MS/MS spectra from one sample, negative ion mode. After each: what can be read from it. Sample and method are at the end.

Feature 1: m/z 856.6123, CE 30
168.044 : 0.06 (C4H11NO4P-); 279.233 : 0.16 (C18H31O2-); 281.249 : 1.00 (C18H33O2-); 282.252 : 0.05; 303.233 : 0.05 (C20H31O2-); 304.236 : 0.04; 307.264 : 0.71 (C20H35O2-); 309.280 : 0.05 (C20H37O2-)
-> Likely formula C46H86NO8P ([M+HCOO]-, ion C47H87NO10P-). Retention time: 1209 s.

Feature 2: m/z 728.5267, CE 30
267.233 : 0.17 (C17H31O2-); 269.248 : 0.35 (C17H33O2-); 279.233 : 1.00 (C18H31O2-); 280.236 : 0.08; 281.249 : 0.21 (C18H33O2-)
-> [M-H]- of PE 35:2, C40H76NO8P (rule-based lipid annotation). Retention time: 1210 s.

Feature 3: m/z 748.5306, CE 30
140.013 : 0.13 (C2H7NO4P-); 196.038 : 0.15 (C5H11NO5P-); 241.218 : 0.43 (C15H29O2-); 255.233 : 0.55 (C16H31O2-); 257.228 : 0.23 (C19H29-); 285.259 : 0.42 (C21H33-); 301.218 : 0.73 (C20H29O2-); 329.249 : 1.00 (C22H33O2-); 436.284 : 0.32 (C21H43NO6P-); 464.314 : 0.15 (C23H47NO6P-)
-> Likely formula C43H76NO7P ([M-H]-, ion C43H75NO7P-). Class: Glycerophospholipids. Retention time: 1212 s.

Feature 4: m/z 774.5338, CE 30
78.959 : 0.39 (O3P-); 152.997 : 0.76 (C3H6O5P-); 255.233 : 0.09 (C16H31O2-); 267.233 : 0.19 (C17H31O2-); 269.249 : 1.00 (C17H33O2-); 281.249 : 0.35 (C18H33O2-); 283.264 : 0.47 (C18H35O2-); 295.264 : 0.09 (C19H35O2-); 405.241 : 0.16 (C20H38O6P-); 423.252 : 0.08 (C20H40O7P-)
-> The ion is C41H77NO10P-. Class: Glycerophospholipids. Retention time: 1213 s.

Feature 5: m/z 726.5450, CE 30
279.233 : 1.00 (C18H31O2-); 281.249 : 0.10 (C18H33O2-); 464.314 : 0.06 (C23H47NO6P-)
-> Likely formula C41H78NO7P ([M-H]-, ion C41H77NO7P-). Retention time: 1213 s.

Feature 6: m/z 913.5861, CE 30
78.959 : 0.18 (O3P-); 152.997 : 0.33 (C3H6O5P-); 223.002 : 0.19 (C6H8O7P-); 241.012 : 0.79 (C6H10O8P-); 283.264 : 1.00 (C18H35O2-); 297.038 : 0.12 (C9H14O9P-); 331.264 : 0.92 (C22H35O2-); 419.257 : 0.23 (C21H40O6P-); 581.311 : 0.21 (C27H50O11P-); 913.585 : 0.20 (precursor)
-> phosphatidylinositol; PI 18:0_22:4; C49H87O13P; [M-H]-. Retention time: 1225 s.

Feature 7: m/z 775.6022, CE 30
78.959 : 0.31 (O3P-); 168.044 : 1.00 (C4H11NO4P-); 267.233 : 0.10 (C17H31O2-); 715.579 : 0.99 (C40H80N2O6P- loss of C2H4O2); 716.582 : 0.08
-> Lipid SM 36:1;O2 (C41H83N2O6P, [M+HCOO]-); chains and positions are not fixed. Retention time: 1225 s.

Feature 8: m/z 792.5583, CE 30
140.013 : 0.11 (C2H7NO4P-); 196.039 : 0.07 (C5H11NO5P-); 255.233 : 0.06 (C16H31O2-); 269.249 : 0.08 (C17H33O2-); 283.264 : 0.78 (C18H35O2-); 285.259 : 0.11 (C21H33-); 329.249 : 1.00 (C22H33O2-); 480.309 : 0.04 (C23H47NO7P-)
-> Fragments are those of a phosphatidylethanolamine. Mass fits PE 18:0_22:5, C45H80NO8P, as [M-H]-. Chain lengths come from the fragments; sn-positions and double-bond positions are open. Retention time: 1231 s.

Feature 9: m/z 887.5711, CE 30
78.959 : 0.14 (O3P-); 152.997 : 0.26 (C3H6O5P-); 223.002 : 0.16 (C6H8O7P-); 241.012 : 0.71 (C6H10O8P-); 283.264 : 0.84 (C18H35O2-); 297.038 : 0.09 (C9H14O9P-); 305.249 : 1.00 (C20H33O2-); 419.257 : 0.21 (C21H40O6P-); 581.311 : 0.16 (C27H50O11P-); 887.571 : 0.15 (precursor)
-> Likely formula C47H85O13P ([M-H]-, ion C47H84O13P-). Class: Glycerophospholipids. Retention time: 1231 s.

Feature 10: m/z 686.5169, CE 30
253.217 : 0.11 (C16H29O2-); 267.233 : 1.00 (C17H31O2-); 281.249 : 0.25 (C18H33O2-); 436.284 : 0.08 (C21H43NO6P-)
-> Likely formula C38H74NO7P ([M-H]-, ion C38H73NO7P-). Class: Glycerophospholipids. Retention time: 1235 s.

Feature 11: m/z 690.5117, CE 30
140.013 : 0.07 (C2H7NO4P-); 227.202 : 0.48 (C14H27O2-); 255.233 : 1.00 (C16H31O2-); 283.264 : 0.16 (C18H35O2-)
-> PE 16:0_16:0, C37H74NO8P, [M-H]-; phosphatidylethanolamine by its class-specific fragments. Retention time: 1237 s.

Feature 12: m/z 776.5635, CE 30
78.959 : 0.06 (O3P-); 168.044 : 0.13 (C4H11NO4P-); 253.217 : 0.05 (C16H29O2-); 267.233 : 0.09 (C17H31O2-); 331.264 : 1.00 (C22H35O2-); 444.289 : 0.06 (C23H43NO5P-); 462.299 : 0.12 (C23H45NO6P-); 716.583 : 0.12
-> Likely formula C45H80NO7P ([M-H]-, ion C45H79NO7P-). Class: Glycerophospholipids. Retention time: 1237 s.

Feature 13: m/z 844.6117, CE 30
281.249 : 1.00 (C18H33O2-); 295.264 : 0.38 (C19H35O2-)
-> Likely formula C45H86NO8P ([M+HCOO]-, ion C46H87NO10P-). Class: Glycerophospholipids. Retention time: 1237 s.

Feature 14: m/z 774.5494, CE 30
59.014 : 0.13 (C2H3O2-); 78.959 : 0.14 (O3P-); 140.013 : 0.18 (C2H7NO4P-); 196.039 : 0.19 (C5H11NO5P-); 229.196 : 0.20 (C17H25-); 267.269 : 0.08 (C18H35O-); 283.243 : 0.81 (C21H31-); 327.233 : 1.00 (C22H31O2-); 446.304 : 0.28 (C23H45NO5P-); 464.315 : 0.70 (C23H47NO6P-)
-> Likely formula C45H78NO7P ([M-H]-, ion C45H77NO7P-). Class: Glycerophospholipids. Retention time: 1241 s.

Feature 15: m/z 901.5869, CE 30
78.959 : 0.16 (O3P-); 152.997 : 0.31 (C3H6O5P-); 223.002 : 0.21 (C6H8O7P-); 241.012 : 0.80 (C6H10O8P-); 283.264 : 1.00 (C18H35O2-); 297.038 : 0.13 (C9H14O9P-); 319.265 : 0.97 (C21H35O2-); 419.257 : 0.25 (C21H40O6P-); 581.311 : 0.17 (C27H50O11P-); 901.587 : 0.26 (precursor)
-> Likely formula C48H87O13P ([M-H]-, ion C48H86O13P-). Class: Glycerophospholipids. Retention time: 1246 s.

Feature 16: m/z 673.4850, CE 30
78.959 : 0.23 (O3P-); 109.953 : 0.10; 152.997 : 1.00 (C3H6O5P-); 170.908 : 0.10; 255.233 : 0.68 (C16H31O2-); 281.249 : 0.83 (C18H33O2-); 395.913 : 0.12; 451.310 : 0.12; 475.673 : 0.10; 623.387 : 0.14
-> Fragments are those of a phosphatidic acid. Mass fits PA 16:0_18:1, C37H71O8P, as [M-H]-. Double-bond positions are not determined. Retention time: 1247 s.

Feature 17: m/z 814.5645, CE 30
78.959 : 0.25 (O3P-); 152.997 : 0.47 (C3H6O5P-); 253.217 : 0.05 (C16H29O2-); 281.249 : 1.00 (C18H33O2-); 305.249 : 0.10 (C20H33O2-); 309.280 : 0.75 (C20H37O2-); 337.311 : 0.13 (C22H41O2-); 445.273 : 0.11 (C23H42O6P-); 463.283 : 0.06 (C23H44O7P-); 490.331 : 0.04 (C25H49NO6P-)
-> The ion is C44H81NO10P-. Class: Glycerophospholipids. Retention time: 1249 s.

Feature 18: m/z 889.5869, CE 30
78.959 : 0.18 (O3P-); 152.997 : 0.29 (C3H6O5P-); 223.002 : 0.24 (C6H8O7P-); 241.012 : 0.89 (C6H10O8P-); 283.264 : 1.00 (C18H35O2-); 297.038 : 0.13 (C9H14O9P-); 307.264 : 1.00 (C20H35O2-); 419.257 : 0.32 (C21H40O6P-); 581.310 : 0.24 (C27H50O11P-); 889.586 : 0.30 (precursor)
-> Likely formula C47H87O13P ([M-H]-, ion C47H86O13P-). Retention time: 1264 s.

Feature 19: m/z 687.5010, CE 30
78.959 : 0.27 (O3P-); 152.997 : 0.49 (C3H6O5P-); 255.233 : 1.00 (C16H31O2-); 295.265 : 0.36 (C19H35O2-); 391.226 : 0.13 (C19H36O6P-)
-> Head-group and chain ions give phosphatidic acid: PA 16:0_19:1, C38H73O8P, [M-H]-. Double-bond positions are not determined. Retention time: 1273 s.

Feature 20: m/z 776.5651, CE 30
78.959 : 0.04 (O3P-); 140.013 : 0.05 (C2H7NO4P-); 196.039 : 0.05 (C5H11NO5P-); 285.259 : 0.11 (C21H33-); 329.249 : 1.00 (C22H33O2-); 446.305 : 0.06 (C23H45NO5P-); 464.315 : 0.15 (C23H47NO6P-)
-> Likely formula C45H80NO7P ([M-H]-, ion C45H79NO7P-). Class: Glycerophospholipids. Retention time: 1277 s.

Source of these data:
Source: Homo sapiens
Acquired on: Thermo Q Exactive Orbitrap
Study design: Untargeted lipidomics of MiaPaCa-2 pancreatic cancer cells compared between control and cystine limitation stress adapted (CLSA) cells. The study asks how chronic cystine limitation reprograms lipid metabolism.
Extract: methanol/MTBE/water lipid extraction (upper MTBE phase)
Strain: MiaPaCa-2
Material: pancreatic cancer cells
Sample: chromatography: Reversed phase; Cadenza CD-C18 HPLC column (3.0 μm) 2.0 mm i.d. x 150 mm length (Imtakt, CD025)
Study: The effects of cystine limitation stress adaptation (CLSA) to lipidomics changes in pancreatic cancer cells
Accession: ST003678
